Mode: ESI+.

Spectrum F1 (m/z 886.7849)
886.7801|100% [C56H104NO6+ (precursor)]; 869.7533|14%; 868.8411|4%; 851.7454|2% [C56H99O5+ (loss of H2O + NH3)]; 627.5337|1%; 615.5304|1%; 613.5168|5% [C40H69O4+]; 603.5308|4%; 601.5155|11%; 599.5005|18% [C39H67O4+]; 591.5317|6% [C38H71O4+]; 589.5158|35%; 587.5001|15%; 585.4835|1%; 577.5163|2% [C37H69O4+]; 575.5002|3%; 573.4850|1%; 563.4980|2%; 339.2894|1%; 337.2703|1%; 263.2365|1%
Assignment: The ion is best explained as C56H104NO6+. Elutes at 624 s.

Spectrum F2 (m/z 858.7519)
858.7496|100% [C54H100NO6+ (precursor)]; 855.9772|1%; 841.7211|10%; 840.8130|1%; 823.7139|2% [C54H95O5+ (loss of H2O + NH3)]; 603.5325|2% [C39H71O4+]; 601.5152|14%; 599.5006|9% [C39H67O4+]; 589.5186|1%; 587.5010|2% [C38H67O4+]; 585.4844|8%; 577.5163|1% [C37H69O4+]; 575.5004|7% [C37H67O4+]; 573.4844|3%; 571.4698|1% [C37H63O4+]; 565.5148|1%; 563.5010|9% [C36H67O4+]; 561.4849|15% [C36H65O4+]; 559.4700|8% [C36H63O4+]; 549.4843|1%; 537.4851|3% [C34H65O4+]; 339.2891|1% [C21H39O3+]; 337.2733|1% [C21H37O3+]; 313.2745|1% [C19H37O3+]; 261.2231|1% [C18H29O+]
Assignment: Ion formula C54H100NO6+; adduct and structure open. Estimated probability 1.00. Elutes at 611 s.

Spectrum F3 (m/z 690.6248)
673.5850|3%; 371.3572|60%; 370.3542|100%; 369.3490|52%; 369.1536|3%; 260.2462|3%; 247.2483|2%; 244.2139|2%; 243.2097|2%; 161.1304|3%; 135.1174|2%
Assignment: Unknown. Elutes at 629 s.

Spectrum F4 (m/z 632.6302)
632.6321|100% [C42H82NO2+ (precursor)]; 614.6248|16% [C42H80NO+ (loss of H2O)]; 602.6102|2%; 392.3916|3% [C26H50NO+]; 368.4016|1%; 282.2781|5% [C18H36NO+]; 264.2681|26% [C18H34N+]; 252.2670|3%; 102.1326|2%
Assignment: Fragments are those of a ceramide. Mass fits Cer 18:1;O2/24:0, C42H83NO3, as [M+H-H2O]+. Double-bond positions are not determined. Elutes at 598 s.

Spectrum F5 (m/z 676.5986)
676.6053|34% [C46H78NO2+ (precursor)]; 641.6364|4%; 616.1696|18%; 369.3500|100% [C27H45+]; 355.3372|4%; 161.1313|2%; 147.1171|2%
Assignment: CE 19:4, C46H74O2, [M+NH4]+; cholesteryl ester by its class-specific fragments. Elutes at 633 s.

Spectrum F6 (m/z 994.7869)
994.7845|100% [C65H104NO6+ (precursor)]; 977.9053|1%; 977.8616|1%; 977.8315|1%; 977.7949|1%; 977.7552|1% [C65H101O6+ (loss of NH3)]; 977.6446|1%; 967.6708|1%; 959.7797|1%; 907.7420|1%; 721.5619|1% [C50H73O3+]; 695.4929|2%; 683.5914|1%; 659.6154|1%; 649.5162|19% [C43H69O4+]; 637.4470|1% [C40H61O6+]; 633.5726|1%; 600.5183|1%; 599.5051|2% [C39H67O4+]; 445.3730|2%; 430.3701|2% [C28H48NO2+]; 385.2577|1%; 369.3540|1%; 339.2932|1%; 311.2350|1%; 215.1808|1% [C16H23+]; 116.1436|4%; 88.1131|3%
Assignment: Likely formula C65H100O6 ([M+NH4]+, ion C65H104NO6+). Class: Glycerolipids. Estimated probability 0.92. Elutes at 604 s.

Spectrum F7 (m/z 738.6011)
738.5962|38% [C47H80NO5+ (precursor)]; 721.5903|2%; 703.5821|2%; 689.5876|2%; 521.4561|3%; 369.3508|100% [C27H45+]; 259.2411|4%; 257.2293|4%; 243.2100|3%; 175.1474|2%; 161.1316|4%; 147.1174|3%
Assignment: Likely formula C47H76O5 ([M+NH4]+, ion C47H80NO5+). Class: Steroids and steroid derivatives. Estimated probability 0.92. Elutes at 603 s.
Candidates for C47H76O5 [M+NH4]+, with the chance of each: CCCCCC(O)C=CC1C(O)CC(=O)C1CC=CCCCC(=O)OC1CCC2(C)C(=CCC3C2CCC2(C)C(C(C)CCCC(C)C)CCC32)C1 14%; none of these 86%

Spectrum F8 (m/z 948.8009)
948.7980|100% [C61H106NO6+ (precursor)]; 945.7462|1%; 931.7710|9% [C61H103O6+ (loss of NH3)]; 913.7662|1%; 675.5351|1% [C45H71O4+]; 651.5320|3% [C43H71O4+]; 649.5165|15% [C43H69O4+]; 629.5484|2% [C41H73O4+]; 627.5330|3% [C41H71O4+]; 625.5184|1%; 603.5329|33% [C39H71O4+]; 601.5170|6% [C39H69O4+]; 575.5002|2%; 339.2888|2% [C21H39O3+]; 311.2382|2% [C22H31O+]; 293.2265|1%; 265.2530|1%
Assignment: Level 3: TG 58:8 | C61H102O6 | [M+NH4]+. Only the total of carbons and double bonds is known. Elutes at 619 s.

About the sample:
Source: Rattus norvegicus
This injection: treatment: caloric restriction 40%; genotype: low capacity runner; material: plasma; time: 52 weeks of diet; method: reversed phase LC-QTOF; feeding state: Fed
Data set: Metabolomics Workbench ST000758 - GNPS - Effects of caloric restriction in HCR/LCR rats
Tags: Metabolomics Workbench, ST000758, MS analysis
